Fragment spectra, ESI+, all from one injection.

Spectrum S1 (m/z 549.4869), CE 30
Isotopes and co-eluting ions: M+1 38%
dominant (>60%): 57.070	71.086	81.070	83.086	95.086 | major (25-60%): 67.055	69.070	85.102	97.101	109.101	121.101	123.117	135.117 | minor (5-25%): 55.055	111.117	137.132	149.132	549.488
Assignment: The ion is C35H65O4+. Estimated probability 1.00. Observed at 1184 s.
Peak assignments: 549.488 C35H65O4+ precursor; 149.132 C11H17+; 137.132 C10H17+; 135.117 C10H15+; 123.117 C9H15+; 121.101 C9H13+; 111.117 C8H15+; 109.101 C8H13+; 97.101 C7H13+; 95.086 C7H11+; 85.102 C6H13+; 83.086 C6H11+; 81.070 C6H9+; 71.086 C5H11+; 69.070 C5H9+; 67.055 C5H7+; 57.070 C4H9+; 55.055 C4H7+

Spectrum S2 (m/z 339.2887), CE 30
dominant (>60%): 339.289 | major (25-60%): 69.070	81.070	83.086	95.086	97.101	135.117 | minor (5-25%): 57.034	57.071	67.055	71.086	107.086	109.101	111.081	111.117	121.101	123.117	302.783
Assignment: The ion is C21H39O3+. Class: Glycerolipids. May be an in-source fragment. Estimated probability 1.00. Observed at 1191 s.
Peak assignments: 339.289 C21H39O3+ precursor; 135.117 C10H15+; 123.117 C9H15+; 121.101 C9H13+; 111.117 C8H15+; 111.081 C7H11O+; 109.101 C8H13+; 107.086 C8H11+; 97.101 C7H13+; 95.086 C7H11+; 83.086 C6H11+; 81.070 C6H9+; 71.086 C5H11+; 69.070 C5H9+; 67.055 C5H7+; 57.071 C4H9+; 57.034 C3H5O+

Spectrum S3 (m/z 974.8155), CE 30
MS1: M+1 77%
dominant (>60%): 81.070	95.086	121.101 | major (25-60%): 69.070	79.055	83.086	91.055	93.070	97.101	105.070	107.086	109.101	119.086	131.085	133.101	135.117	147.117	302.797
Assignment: Tentative composition C63H108NO6+. Observed at 1192 s.
Peak assignments: 147.117 C11H15+; 135.117 C10H15+; 133.101 C10H13+; 131.085 C10H11+; 121.101 C9H13+; 119.086 C9H11+; 109.101 C8H13+; 107.086 C8H11+; 105.070 C8H9+; 97.101 C7H13+; 95.086 C7H11+; 93.070 C7H9+; 91.055 C7H7+; 83.086 C6H11+; 81.070 C6H9+; 79.055 C6H7+; 69.070 C5H9+

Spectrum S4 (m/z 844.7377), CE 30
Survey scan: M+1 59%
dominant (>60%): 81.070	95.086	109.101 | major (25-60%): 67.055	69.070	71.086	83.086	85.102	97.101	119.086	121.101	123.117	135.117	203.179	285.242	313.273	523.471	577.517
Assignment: [M+NH4]+ of TG 50:4, C53H94O6 (rule-based lipid annotation). Observed at 1175 s.
Peak assignments: 203.179 C15H23+; 135.117 C10H15+; 123.117 C9H15+; 121.101 C9H13+; 119.086 C9H11+; 109.101 C8H13+; 97.101 C7H13+; 95.086 C7H11+; 85.102 C6H13+; 83.086 C6H11+; 81.070 C6H9+; 71.086 C5H11+; 69.070 C5H9+; 67.055 C5H7+

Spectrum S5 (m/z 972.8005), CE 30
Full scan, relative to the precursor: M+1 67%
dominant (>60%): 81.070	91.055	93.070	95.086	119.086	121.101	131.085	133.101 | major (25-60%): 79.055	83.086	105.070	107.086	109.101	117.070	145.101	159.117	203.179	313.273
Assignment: Tentative composition C63H106NO6+. Observed at 1182 s.
Peak assignments: 203.179 C15H23+; 159.117 C12H15+; 145.101 C11H13+; 133.101 C10H13+; 131.085 C10H11+; 121.101 C9H13+; 119.086 C9H11+; 117.070 C9H9+; 109.101 C8H13+; 107.086 C8H11+; 105.070 C8H9+; 95.086 C7H11+; 93.070 C7H9+; 91.055 C7H7+; 83.086 C6H11+; 81.070 C6H9+; 79.055 C6H7+

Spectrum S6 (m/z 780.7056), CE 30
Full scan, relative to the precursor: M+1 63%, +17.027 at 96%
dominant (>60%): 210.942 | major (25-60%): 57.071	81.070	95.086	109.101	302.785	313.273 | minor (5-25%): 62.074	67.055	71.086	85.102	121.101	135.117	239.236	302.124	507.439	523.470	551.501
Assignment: [M+NH4]+ of TG 45:1, C48H90O6 (rule-based lipid annotation). Sum composition; the individual chains are not resolved. Observed at 1178 s.
Peak assignments: 135.117 C10H15+; 121.101 C9H13+; 109.101 C8H13+; 95.086 C7H11+; 85.102 C6H13+; 81.070 C6H9+; 71.086 C5H11+; 67.055 C5H7+; 57.071 C4H9+

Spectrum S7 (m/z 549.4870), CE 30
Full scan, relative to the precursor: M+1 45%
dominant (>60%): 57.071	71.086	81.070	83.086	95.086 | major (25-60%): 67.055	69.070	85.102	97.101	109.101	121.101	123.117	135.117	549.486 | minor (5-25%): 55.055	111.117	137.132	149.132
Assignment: The ion is C35H65O4+. Estimated probability 1.00. Observed at 1195 s.
Peak assignments: 549.486 C35H65O4+ precursor; 149.132 C11H17+; 137.132 C10H17+; 135.117 C10H15+; 123.117 C9H15+; 121.101 C9H13+; 111.117 C8H15+; 109.101 C8H13+; 97.101 C7H13+; 95.086 C7H11+; 85.102 C6H13+; 83.086 C6H11+; 81.070 C6H9+; 71.086 C5H11+; 69.070 C5H9+; 67.055 C5H7+; 57.071 C4H9+; 55.055 C4H7+

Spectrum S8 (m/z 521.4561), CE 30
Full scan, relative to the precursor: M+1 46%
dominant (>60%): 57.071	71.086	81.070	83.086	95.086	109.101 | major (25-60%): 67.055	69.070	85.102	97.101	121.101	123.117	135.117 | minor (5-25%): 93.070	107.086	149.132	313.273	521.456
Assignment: The ion is C33H61O4+. Estimated probability 0.99. Observed at 1189 s.
Peak assignments: 521.456 C33H61O4+ precursor; 149.132 C11H17+; 135.117 C10H15+; 123.117 C9H15+; 121.101 C9H13+; 109.101 C8H13+; 107.086 C8H11+; 97.101 C7H13+; 95.086 C7H11+; 93.070 C7H9+; 85.102 C6H13+; 83.086 C6H11+; 81.070 C6H9+; 71.086 C5H11+; 69.070 C5H9+; 67.055 C5H7+; 57.071 C4H9+

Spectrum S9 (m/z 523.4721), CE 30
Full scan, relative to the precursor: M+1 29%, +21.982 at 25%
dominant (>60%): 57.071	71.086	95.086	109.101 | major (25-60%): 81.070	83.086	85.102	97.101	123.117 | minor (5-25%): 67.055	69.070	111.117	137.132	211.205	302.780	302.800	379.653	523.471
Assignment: Ion C33H63O4+, likely [M+H-H2O]+ of C33H64O5; structure open. Class: Glycerolipids. Estimated probability 0.94. Observed at 1176 s.
Peak assignments: 523.471 C33H63O4+ precursor; 137.132 C10H17+; 123.117 C9H15+; 111.117 C8H15+; 109.101 C8H13+; 97.101 C7H13+; 95.086 C7H11+; 85.102 C6H13+; 83.086 C6H11+; 81.070 C6H9+; 71.086 C5H11+; 69.070 C5H9+; 67.055 C5H7+; 57.071 C4H9+

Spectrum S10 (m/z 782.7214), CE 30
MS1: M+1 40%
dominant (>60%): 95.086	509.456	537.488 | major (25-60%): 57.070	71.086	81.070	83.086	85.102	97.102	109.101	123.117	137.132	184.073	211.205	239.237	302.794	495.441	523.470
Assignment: [M+NH4]+ of TG 45:0, C48H92O6 (rule-based lipid annotation). Observed at 1190 s.
Peak assignments: 537.488 C34H65O4+; 495.441 C31H59O4+; 239.237 C16H31O+; 211.205 C14H27O+; 137.132 C10H17+; 123.117 C9H15+; 109.101 C8H13+; 97.102 C7H13+; 95.086 C7H11+; 85.102 C6H13+; 83.086 C6H11+; 81.070 C6H9+; 71.086 C5H11+; 57.070 C4H9+

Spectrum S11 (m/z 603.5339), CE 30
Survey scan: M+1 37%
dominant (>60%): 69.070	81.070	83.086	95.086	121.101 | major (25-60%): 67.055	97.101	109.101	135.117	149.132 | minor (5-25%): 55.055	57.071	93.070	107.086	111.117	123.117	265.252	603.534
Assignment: The ion is C39H71O4+. Estimated probability 1.00. Observed at 1188 s.
Peak assignments: 603.534 C39H71O4+ precursor; 265.252 C18H33O+; 149.132 C11H17+; 135.117 C10H15+; 123.117 C9H15+; 121.101 C9H13+; 111.117 C8H15+; 109.101 C8H13+; 107.086 C8H11+; 97.101 C7H13+; 95.086 C7H11+; 93.070 C7H9+; 83.086 C6H11+; 81.070 C6H9+; 69.070 C5H9+; 67.055 C5H7+; 57.071 C4H9+; 55.055 C4H7+

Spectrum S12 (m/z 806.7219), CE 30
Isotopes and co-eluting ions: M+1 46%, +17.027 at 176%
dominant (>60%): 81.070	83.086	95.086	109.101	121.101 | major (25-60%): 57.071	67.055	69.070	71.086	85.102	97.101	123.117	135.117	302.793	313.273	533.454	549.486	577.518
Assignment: Tentative composition C50H96NO6+. Observed at 1179 s.
Peak assignments: 135.117 C10H15+; 123.117 C9H15+; 121.101 C9H13+; 109.101 C8H13+; 97.101 C7H13+; 95.086 C7H11+; 85.102 C6H13+; 83.086 C6H11+; 81.070 C6H9+; 71.086 C5H11+; 69.070 C5H9+; 67.055 C5H7+; 57.071 C4H9+

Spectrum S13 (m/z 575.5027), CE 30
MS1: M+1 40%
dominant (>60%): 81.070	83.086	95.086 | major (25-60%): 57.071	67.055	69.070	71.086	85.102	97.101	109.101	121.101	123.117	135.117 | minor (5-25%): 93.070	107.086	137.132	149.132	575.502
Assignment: The ion is C37H67O4+. Estimated probability 0.99. Observed at 1194 s.
Peak assignments: 575.502 C37H67O4+ precursor; 149.132 C11H17+; 137.132 C10H17+; 135.117 C10H15+; 123.117 C9H15+; 121.101 C9H13+; 109.101 C8H13+; 107.086 C8H11+; 97.101 C7H13+; 95.086 C7H11+; 93.070 C7H9+; 85.102 C6H13+; 83.086 C6H11+; 81.070 C6H9+; 71.086 C5H11+; 69.070 C5H9+; 67.055 C5H7+; 57.071 C4H9+

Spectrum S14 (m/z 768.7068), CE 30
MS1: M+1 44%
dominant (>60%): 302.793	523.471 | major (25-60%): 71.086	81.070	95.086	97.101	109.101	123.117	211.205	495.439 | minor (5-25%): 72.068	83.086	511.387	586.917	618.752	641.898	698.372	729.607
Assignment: triacylglycerol; TG 44:0; C47H90O6; [M+NH4]+. Observed at 1174 s.
Peak assignments: 123.117 C9H15+; 109.101 C8H13+; 97.101 C7H13+; 95.086 C7H11+; 83.086 C6H11+; 81.070 C6H9+; 71.086 C5H11+

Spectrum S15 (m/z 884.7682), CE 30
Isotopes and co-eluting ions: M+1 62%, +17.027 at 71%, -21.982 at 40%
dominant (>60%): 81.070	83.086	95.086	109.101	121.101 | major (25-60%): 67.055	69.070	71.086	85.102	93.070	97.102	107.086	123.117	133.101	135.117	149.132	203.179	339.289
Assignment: Tentative composition C56H102NO6+. Observed at 1187 s.
Peak assignments: 203.179 C15H23+; 149.132 C11H17+; 135.117 C10H15+; 133.101 C10H13+; 123.117 C9H15+; 121.101 C9H13+; 109.101 C8H13+; 107.086 C8H11+; 97.102 C7H13+; 95.086 C7H11+; 93.070 C7H9+; 85.102 C6H13+; 83.086 C6H11+; 81.070 C6H9+; 71.086 C5H11+; 69.070 C5H9+; 67.055 C5H7+

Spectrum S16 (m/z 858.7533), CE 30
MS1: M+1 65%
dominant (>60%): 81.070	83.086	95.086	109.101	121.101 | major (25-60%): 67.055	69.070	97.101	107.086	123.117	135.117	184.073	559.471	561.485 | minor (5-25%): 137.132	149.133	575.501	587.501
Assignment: Level 3: TG 51:4 | C54H96O6 | [M+NH4]+. Observed at 1176 s.
Peak assignments: 149.133 C11H17+; 137.132 C10H17+; 135.117 C10H15+; 123.117 C9H15+; 121.101 C9H13+; 109.101 C8H13+; 107.086 C8H11+; 97.101 C7H13+; 95.086 C7H11+; 83.086 C6H11+; 81.070 C6H9+; 69.070 C5H9+; 67.055 C5H7+

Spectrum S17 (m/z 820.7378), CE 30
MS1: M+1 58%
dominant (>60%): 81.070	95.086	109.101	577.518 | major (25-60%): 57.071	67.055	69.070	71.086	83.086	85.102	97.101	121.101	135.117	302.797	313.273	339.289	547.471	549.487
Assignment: [M+NH4]+ of TG 48:2, C51H94O6 (rule-based lipid annotation). Only the total of carbons and double bonds is known. Observed at 1190 s.
Peak assignments: 135.117 C10H15+; 121.101 C9H13+; 109.101 C8H13+; 97.101 C7H13+; 95.086 C7H11+; 85.102 C6H13+; 83.086 C6H11+; 81.070 C6H9+; 71.086 C5H11+; 69.070 C5H9+; 67.055 C5H7+; 57.071 C4H9+

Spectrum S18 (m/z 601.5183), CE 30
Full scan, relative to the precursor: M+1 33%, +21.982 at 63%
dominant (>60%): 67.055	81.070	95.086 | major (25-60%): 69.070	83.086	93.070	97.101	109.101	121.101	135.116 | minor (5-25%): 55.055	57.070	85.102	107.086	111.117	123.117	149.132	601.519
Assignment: The ion is C39H69O4+. Estimated probability 0.99. Observed at 1178 s.
Peak assignments: 601.519 C39H69O4+ precursor; 149.132 C11H17+; 135.116 C10H15+; 123.117 C9H15+; 121.101 C9H13+; 111.117 C8H15+; 109.101 C8H13+; 107.086 C8H11+; 97.101 C7H13+; 95.086 C7H11+; 93.070 C7H9+; 85.102 C6H13+; 83.086 C6H11+; 81.070 C6H9+; 69.070 C5H9+; 67.055 C5H7+; 57.070 C4H9+; 55.055 C4H7+

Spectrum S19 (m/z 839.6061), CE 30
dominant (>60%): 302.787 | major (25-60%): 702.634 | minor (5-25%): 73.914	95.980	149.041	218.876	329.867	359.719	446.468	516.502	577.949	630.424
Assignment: Unknown. Observed at 1180 s.

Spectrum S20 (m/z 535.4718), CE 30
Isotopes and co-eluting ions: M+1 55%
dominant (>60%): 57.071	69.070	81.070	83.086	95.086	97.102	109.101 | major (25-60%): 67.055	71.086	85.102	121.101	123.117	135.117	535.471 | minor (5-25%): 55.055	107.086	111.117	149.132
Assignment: Tentative composition C34H63O4+. Observed at 1190 s.
Peak assignments: 535.471 C34H63O4+ precursor; 149.132 C11H17+; 135.117 C10H15+; 123.117 C9H15+; 121.101 C9H13+; 111.117 C8H15+; 109.101 C8H13+; 107.086 C8H11+; 97.102 C7H13+; 95.086 C7H11+; 85.102 C6H13+; 83.086 C6H11+; 81.070 C6H9+; 71.086 C5H11+; 69.070 C5H9+; 67.055 C5H7+; 57.071 C4H9+; 55.055 C4H7+

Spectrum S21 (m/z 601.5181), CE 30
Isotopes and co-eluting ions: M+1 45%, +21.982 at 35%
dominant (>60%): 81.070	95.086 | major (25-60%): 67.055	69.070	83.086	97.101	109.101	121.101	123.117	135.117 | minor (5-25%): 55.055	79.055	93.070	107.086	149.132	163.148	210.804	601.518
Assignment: The ion is C39H69O4+. Class: Glycerolipids. Estimated probability 0.99. Observed at 1189 s.
Peak assignments: 601.518 C39H69O4+ precursor; 163.148 C12H19+; 149.132 C11H17+; 135.117 C10H15+; 123.117 C9H15+; 121.101 C9H13+; 109.101 C8H13+; 107.086 C8H11+; 97.101 C7H13+; 95.086 C7H11+; 93.070 C7H9+; 83.086 C6H11+; 81.070 C6H9+; 79.055 C6H7+; 69.070 C5H9+; 67.055 C5H7+; 55.055 C4H7+

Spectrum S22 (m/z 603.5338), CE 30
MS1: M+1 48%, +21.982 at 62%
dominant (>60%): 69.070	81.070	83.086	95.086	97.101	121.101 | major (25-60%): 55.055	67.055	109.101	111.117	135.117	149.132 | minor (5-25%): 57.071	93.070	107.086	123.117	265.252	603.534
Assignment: The ion is C39H71O4+. Class: Glycerolipids. Estimated probability 1.00. Observed at 1178 s.
Peak assignments: 603.534 C39H71O4+ precursor; 265.252 C18H33O+; 149.132 C11H17+; 135.117 C10H15+; 123.117 C9H15+; 121.101 C9H13+; 111.117 C8H15+; 109.101 C8H13+; 107.086 C8H11+; 97.101 C7H13+; 95.086 C7H11+; 93.070 C7H9+; 83.086 C6H11+; 81.070 C6H9+; 69.070 C5H9+; 67.055 C5H7+; 57.071 C4H9+; 55.055 C4H7+

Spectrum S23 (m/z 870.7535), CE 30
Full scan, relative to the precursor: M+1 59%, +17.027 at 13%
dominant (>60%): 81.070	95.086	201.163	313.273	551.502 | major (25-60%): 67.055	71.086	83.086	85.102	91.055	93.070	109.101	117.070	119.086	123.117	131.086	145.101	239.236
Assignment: Level 3: TG 52:5 | C55H96O6 | [M+NH4]+. Observed at 1193 s.
Peak assignments: 201.163 C15H21+; 145.101 C11H13+; 131.086 C10H11+; 123.117 C9H15+; 119.086 C9H11+; 117.070 C9H9+; 109.101 C8H13+; 95.086 C7H11+; 93.070 C7H9+; 91.055 C7H7+; 85.102 C6H13+; 83.086 C6H11+; 81.070 C6H9+; 71.086 C5H11+; 67.055 C5H7+

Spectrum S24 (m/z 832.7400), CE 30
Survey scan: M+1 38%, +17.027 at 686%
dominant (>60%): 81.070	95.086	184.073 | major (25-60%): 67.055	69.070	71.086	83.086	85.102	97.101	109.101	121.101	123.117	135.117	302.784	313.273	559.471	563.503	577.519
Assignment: triacylglycerol; TG 49:3; C52H94O6; [M+NH4]+. Sum composition; the individual chains are not resolved. Observed at 1185 s.
Peak assignments: 577.519 C37H69O4+; 563.503 C36H67O4+; 135.117 C10H15+; 123.117 C9H15+; 121.101 C9H13+; 109.101 C8H13+; 97.101 C7H13+; 95.086 C7H11+; 85.102 C6H13+; 83.086 C6H11+; 81.070 C6H9+; 71.086 C5H11+; 69.070 C5H9+; 67.055 C5H7+

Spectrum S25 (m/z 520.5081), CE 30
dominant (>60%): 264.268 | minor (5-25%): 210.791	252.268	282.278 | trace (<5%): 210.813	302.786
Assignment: Cer 18:1;O2/16:0, C34H67NO3, [M+H-H2O]+; ceramide by its class-specific fragments. Double-bond positions are not determined. Observed at 1181 s.
Peak assignments: 252.268 C17H34N+

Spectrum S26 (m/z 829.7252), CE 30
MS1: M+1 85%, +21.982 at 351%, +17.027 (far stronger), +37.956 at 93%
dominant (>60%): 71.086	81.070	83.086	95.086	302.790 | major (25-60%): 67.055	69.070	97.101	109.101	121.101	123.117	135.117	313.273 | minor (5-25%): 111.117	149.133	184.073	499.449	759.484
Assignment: Tentative composition C53H97O6+. Observed at 1192 s.
Peak assignments: 313.273 C19H37O3+; 184.073 C9H12O4+•; 149.133 C11H17+; 135.117 C10H15+; 123.117 C9H15+; 121.101 C9H13+; 111.117 C8H15+; 109.101 C8H13+; 97.101 C7H13+; 95.086 C7H11+; 83.086 C6H11+; 81.070 C6H9+; 71.086 C5H11+; 69.070 C5H9+; 67.055 C5H7+

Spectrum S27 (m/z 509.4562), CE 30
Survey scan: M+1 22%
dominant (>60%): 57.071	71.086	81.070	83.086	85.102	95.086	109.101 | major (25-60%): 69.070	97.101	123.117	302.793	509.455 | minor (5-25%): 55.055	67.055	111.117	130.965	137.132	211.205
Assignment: The ion is C32H61O4+. Class: Glycerolipids. Estimated probability 0.92. Observed at 1192 s.
Peak assignments: 509.455 C32H61O4+ precursor; 211.205 C14H27O+; 137.132 C10H17+; 123.117 C9H15+; 111.117 C8H15+; 109.101 C8H13+; 97.101 C7H13+; 95.086 C7H11+; 85.102 C6H13+; 83.086 C6H11+; 81.070 C6H9+; 71.086 C5H11+; 69.070 C5H9+; 67.055 C5H7+; 57.071 C4H9+; 55.055 C4H7+

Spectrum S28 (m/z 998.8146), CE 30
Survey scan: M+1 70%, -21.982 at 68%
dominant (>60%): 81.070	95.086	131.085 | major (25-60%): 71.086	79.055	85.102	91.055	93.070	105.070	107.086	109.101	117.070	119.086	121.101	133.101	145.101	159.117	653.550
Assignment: Tentative composition C65H108NO6+. Observed at 1189 s.
Peak assignments: 159.117 C12H15+; 145.101 C11H13+; 133.101 C10H13+; 131.085 C10H11+; 121.101 C9H13+; 119.086 C9H11+; 117.070 C9H9+; 109.101 C8H13+; 107.086 C8H11+; 105.070 C8H9+; 95.086 C7H11+; 93.070 C7H9+; 91.055 C7H7+; 85.102 C6H13+; 81.070 C6H9+; 79.055 C6H7+; 71.086 C5H11+

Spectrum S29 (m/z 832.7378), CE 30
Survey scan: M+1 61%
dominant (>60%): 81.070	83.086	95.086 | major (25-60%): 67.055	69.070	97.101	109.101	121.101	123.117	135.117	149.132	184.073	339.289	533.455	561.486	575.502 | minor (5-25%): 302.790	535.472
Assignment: Level 3: TG 49:3 | C52H94O6 | [M+NH4]+. Observed at 1175 s.
Peak assignments: 535.472 C34H63O4+; 149.132 C11H17+; 135.117 C10H15+; 123.117 C9H15+; 121.101 C9H13+; 109.101 C8H13+; 97.101 C7H13+; 95.086 C7H11+; 83.086 C6H11+; 81.070 C6H9+; 69.070 C5H9+; 67.055 C5H7+

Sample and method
Mass spectrometer: Thermo Q Exactive HF-X Orbitrap
Study design: Hep3B liver cells expressing wild type or I148M mutant PNPLA3 were grown with or without oleic acid to study effects on the cellular lipidome. The design crosses genotype with oleic acid supplementation, with three biological replicates and technical injections each.
Sample: method: data-dependent MS2, positive mode; run type: pooled QC; chromatography: Reversed phase; Thermo Accucore C30 (150 x 2.1mm,2.6um); material: Hep3B Cells
Project: Hep3B PNPLA3 wild type and PNPLA3(I148M) lipidomics
